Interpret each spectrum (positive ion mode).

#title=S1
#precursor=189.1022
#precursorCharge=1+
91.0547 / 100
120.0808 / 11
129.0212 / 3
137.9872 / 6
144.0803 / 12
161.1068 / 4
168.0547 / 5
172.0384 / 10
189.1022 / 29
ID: The ion is C11H13N2O+. RT 2.1 min.
Chance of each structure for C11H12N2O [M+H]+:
N-(2-cyanoethyl)-2-phenylacetamide, N#CCCNC(=O)Cc1ccccc1 26%
N-benzyl-3-cyanopropanamide, N#CCCC(=O)NCc1ccccc1 17%
none of these 57%

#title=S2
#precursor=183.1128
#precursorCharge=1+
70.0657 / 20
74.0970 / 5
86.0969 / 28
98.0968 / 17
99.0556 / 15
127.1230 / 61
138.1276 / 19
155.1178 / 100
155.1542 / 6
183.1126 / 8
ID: The ion is C9H15N2O2+. Class: Carboxylic acids and derivatives. RT 2.1 min.
Chance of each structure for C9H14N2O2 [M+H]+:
Cyclo(dehydroala-Leu), C=C1NC(=O)C(CC(C)C)NC1=O 22%
Cyclo-(dehydroAla-Ile), C=C1NC(=O)C(C(C)CC)NC1=O 4%
none of these 74%

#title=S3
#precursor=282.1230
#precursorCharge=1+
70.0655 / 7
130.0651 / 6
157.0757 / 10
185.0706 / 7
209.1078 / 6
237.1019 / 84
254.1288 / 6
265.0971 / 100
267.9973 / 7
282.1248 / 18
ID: The ion is C16H16N3O2+. RT 2.2 min.

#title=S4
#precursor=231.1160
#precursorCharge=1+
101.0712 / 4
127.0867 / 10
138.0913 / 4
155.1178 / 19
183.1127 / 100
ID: The ion is C10H19N2O2S+. Class: Carboximidic acids and derivatives. RT 2.3 min.

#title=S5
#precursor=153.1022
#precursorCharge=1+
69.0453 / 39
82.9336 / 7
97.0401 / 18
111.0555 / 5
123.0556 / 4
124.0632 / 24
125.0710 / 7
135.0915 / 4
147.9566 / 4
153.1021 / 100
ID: The ion is C8H13N2O+. RT 2.3 min.

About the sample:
Organism: Bacillus subtilis
Instrument: Q Exactive HF
Preparation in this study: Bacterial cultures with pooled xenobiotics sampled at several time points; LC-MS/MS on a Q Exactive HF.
Study design: Bacillus subtilis and Escherichia coli cultures were exposed to a pool of four xenobiotics (sulfamethoxazole, sulfadimethoxine, cyproconazole, asulam) to look for biotransformation products. Samples were taken over a time course, with a control run at each time point.
Sample metadata: time: time point 4; method: Q Exactive HF
Dataset: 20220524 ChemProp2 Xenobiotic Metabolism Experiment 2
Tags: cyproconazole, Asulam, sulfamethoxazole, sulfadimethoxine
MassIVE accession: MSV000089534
